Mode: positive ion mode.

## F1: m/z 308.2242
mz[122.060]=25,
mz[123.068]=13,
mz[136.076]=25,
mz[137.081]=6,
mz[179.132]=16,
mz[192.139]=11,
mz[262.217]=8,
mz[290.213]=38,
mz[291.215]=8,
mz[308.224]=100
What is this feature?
C18H30NO3+; most likely C18H29NO3 as [M+H]+. No structure assigned. Class: Pyridines and derivatives. (p = 0.99). It comes off at 2.6 min.
Fragment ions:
- 122.060 C7H8NO+
- 136.076 C8H10NO+
- 192.139 C12H18NO+
- 262.217 C17H28NO+
- 290.213 C18H28NO2+
- 308.224 C18H30NO3+ precursor

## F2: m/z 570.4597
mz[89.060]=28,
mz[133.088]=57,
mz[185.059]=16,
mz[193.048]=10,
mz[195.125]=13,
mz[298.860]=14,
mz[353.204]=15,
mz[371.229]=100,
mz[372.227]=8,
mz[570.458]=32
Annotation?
Composition C29H64NO9+; not identified further. (p = 0.96). It comes off at 4.4 min.
Fragment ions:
- 89.060 C4H9O2+
- 371.229 C16H35O9+
- 372.227 C15H34NO9+
- 570.458 C29H64NO9+ precursor

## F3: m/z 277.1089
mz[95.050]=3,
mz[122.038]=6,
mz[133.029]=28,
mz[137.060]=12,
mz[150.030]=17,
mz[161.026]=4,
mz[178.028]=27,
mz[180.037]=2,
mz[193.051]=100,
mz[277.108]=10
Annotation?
C15H17O5+; most likely C15H16O5 as [M+H]+. No structure assigned. Class: Coumarins and derivatives. (p = 0.93). It comes off at 2.7 min.
Fragment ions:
- 133.029 C8H5O2+
- 137.060 C8H9O2+
- 193.051 C10H9O4+
- 277.108 C15H17O5+ precursor
Possible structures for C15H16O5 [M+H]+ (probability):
- 7-(2-hydroxy-3-methylbut-3-enoxy)-6-methoxychromen-2-one, C=C(C)C(O)COc1cc2oc(=O)ccc2cc1OC (0.07)
- 7-[(3,3-dimethyloxiran-2-yl)methoxy]-6-methoxychromen-2-one, COc1cc2ccc(=O)oc2cc1OCC1OC1(C)C (0.04)
- none of these (0.89)

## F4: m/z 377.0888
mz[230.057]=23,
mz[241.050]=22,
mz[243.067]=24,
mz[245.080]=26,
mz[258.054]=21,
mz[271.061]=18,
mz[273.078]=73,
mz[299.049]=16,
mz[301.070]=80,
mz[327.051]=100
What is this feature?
C18H17O9+; most likely C18H16O9 as [M+H]+. No structure assigned. (p = 0.93). It comes off at 3.1 min.
Fragment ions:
- 241.050 C14H9O4+
- 243.067 C14H11O4+
- 245.080 C14H13O4+
- 271.061 C15H11O5+
- 273.078 C15H13O5+
- 301.070 C16H13O6+
- 327.051 C17H11O7+

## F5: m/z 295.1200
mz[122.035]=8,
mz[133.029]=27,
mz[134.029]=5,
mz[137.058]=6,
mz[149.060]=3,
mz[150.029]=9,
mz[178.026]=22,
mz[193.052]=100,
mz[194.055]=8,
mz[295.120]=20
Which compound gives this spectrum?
C15H19O6+; most likely C15H18O6 as [M+H]+. No structure assigned. Class: Coumarins and derivatives. (p = 0.99). It comes off at 2.2 min.
Fragment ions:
- 133.029 C8H5O2+
- 137.058 C8H9O2+
- 193.052 C10H9O4+
- 295.120 C15H19O6+ precursor

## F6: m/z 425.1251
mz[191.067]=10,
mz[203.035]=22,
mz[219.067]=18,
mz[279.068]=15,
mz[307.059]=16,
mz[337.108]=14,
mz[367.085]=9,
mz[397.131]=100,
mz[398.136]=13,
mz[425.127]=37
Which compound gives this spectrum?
Composition C23H21O8+; not identified further. Class: Isoflavonoids. (p = 1.00). It comes off at 3.2 min.
Fragment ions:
- 203.035 C11H7O4+
- 219.067 C12H11O4+
- 279.068 C17H11O4+
- 307.059 C18H11O5+
- 337.108 C20H17O5+
- 367.085 C20H15O7+
- 397.131 C22H21O7+
- 425.127 C23H21O8+ precursor
Possible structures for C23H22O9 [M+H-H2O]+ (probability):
- Villol, C=C(C)C1Cc2c(cc(O)c3c2OC2C(O)Oc4cc(OC)c(OC)cc4C2(O)C3=O)O1 (0.27)
- none of these (0.73)

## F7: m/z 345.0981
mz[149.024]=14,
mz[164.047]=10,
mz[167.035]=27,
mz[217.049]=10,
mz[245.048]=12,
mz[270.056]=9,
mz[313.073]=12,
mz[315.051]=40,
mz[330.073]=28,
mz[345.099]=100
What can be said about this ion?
C18H17O7+; most likely C18H16O7 as [M+H]+. No structure assigned. (p = 0.94). It comes off at 3.2 min.
Fragment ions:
- 149.024 C8H5O3+
- 167.035 C8H7O4+
- 217.049 C12H9O4+
- 313.073 C17H13O6+
- 315.051 C16H11O7+
- 345.099 C18H17O7+ precursor

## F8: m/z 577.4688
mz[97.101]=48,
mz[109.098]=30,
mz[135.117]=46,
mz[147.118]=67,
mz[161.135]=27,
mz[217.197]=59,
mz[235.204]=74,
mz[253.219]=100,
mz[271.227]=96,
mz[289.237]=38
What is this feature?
Composition C32H65O8+; not identified further. (p = 1.00). It comes off at 2.9 min.
Fragment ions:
- 97.101 C7H13+
- 135.117 C10H15+
- 147.118 C11H15+
- 217.197 C16H25+
- 235.204 C16H27O+
- 253.219 C16H29O2+
- 271.227 C16H31O3+
- 289.237 C16H33O4+

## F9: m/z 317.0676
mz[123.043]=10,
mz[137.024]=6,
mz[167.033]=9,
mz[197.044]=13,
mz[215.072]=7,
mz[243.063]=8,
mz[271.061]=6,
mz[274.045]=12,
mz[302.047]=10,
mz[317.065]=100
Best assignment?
Composition C16H13O7+; not identified further. Class: Flavonoids. (p = 0.99). It comes off at 3.0 min.
Fragment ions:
- 123.043 C7H7O2+
- 137.024 C7H5O3+
- 167.033 C8H7O4+
- 197.044 C9H9O5+
- 215.072 C13H11O3+
- 243.063 C14H11O4+
- 271.061 C15H11O5+
- 317.065 C16H13O7+ precursor

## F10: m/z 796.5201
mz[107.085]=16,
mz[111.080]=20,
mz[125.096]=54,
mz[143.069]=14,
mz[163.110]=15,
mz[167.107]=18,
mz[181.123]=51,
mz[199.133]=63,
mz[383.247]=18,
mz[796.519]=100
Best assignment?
Composition C43H74NO12+; not identified further. Class: Macrolides and analogues. (p = 1.00). It comes off at 5.3 min.
Fragment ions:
- 107.085 C8H11+
- 111.080 C7H11O+
- 125.096 C8H13O+
- 143.069 C7H11O3+
- 163.110 C11H15O+
- 167.107 C10H15O2+
- 181.123 C11H17O2+
- 199.133 C11H19O3+
- 796.519 C43H74NO12+ precursor

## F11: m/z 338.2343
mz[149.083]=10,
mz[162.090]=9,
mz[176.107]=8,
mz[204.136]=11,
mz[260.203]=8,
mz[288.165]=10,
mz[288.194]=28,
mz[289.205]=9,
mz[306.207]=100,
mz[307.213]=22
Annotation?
C19H32NO4+; most likely C19H31NO4 as [M+H]+. No structure assigned. (p = 0.92). It comes off at 2.6 min.
Fragment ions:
- 162.090 C10H12NO+
- 176.107 C11H14NO+
- 260.203 C17H26NO+
- 288.194 C18H26NO2+
- 306.207 C18H28NO3+

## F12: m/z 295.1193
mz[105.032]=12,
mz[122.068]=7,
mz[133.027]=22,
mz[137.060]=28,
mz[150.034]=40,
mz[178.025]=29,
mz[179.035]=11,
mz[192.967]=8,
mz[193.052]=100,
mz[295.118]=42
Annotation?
C15H19O6+; most likely C15H18O6 as [M+H]+. No structure assigned. Class: Coumarins and derivatives. (p = 0.97). It comes off at 2.3 min.
Fragment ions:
- 105.032 C7H5O+
- 133.027 C8H5O2+
- 137.060 C8H9O2+
- 179.035 C9H7O4+
- 193.052 C10H9O4+
- 295.118 C15H19O6+ precursor

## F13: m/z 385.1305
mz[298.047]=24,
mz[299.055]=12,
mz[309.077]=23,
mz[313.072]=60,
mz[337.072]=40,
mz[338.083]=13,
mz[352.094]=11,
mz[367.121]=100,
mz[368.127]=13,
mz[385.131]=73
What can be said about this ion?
C21H21O7+; most likely C21H20O7 as [M+H]+. No structure assigned. Class: Isoflavonoids. (p = 0.92). It comes off at 3.1 min.
Fragment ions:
- 299.055 C16H11O6+
- 309.077 C18H13O5+
- 313.072 C17H13O6+
- 337.072 C19H13O6+
- 367.121 C21H19O6+
- 385.131 C21H21O7+ precursor

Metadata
Acquired on: Maxis II HD Bruker q-TOF
Sample: material: 5,7-dihydroxy-2-(4-hydroxyphenyl)chromen-4-one; run type: standard
Title: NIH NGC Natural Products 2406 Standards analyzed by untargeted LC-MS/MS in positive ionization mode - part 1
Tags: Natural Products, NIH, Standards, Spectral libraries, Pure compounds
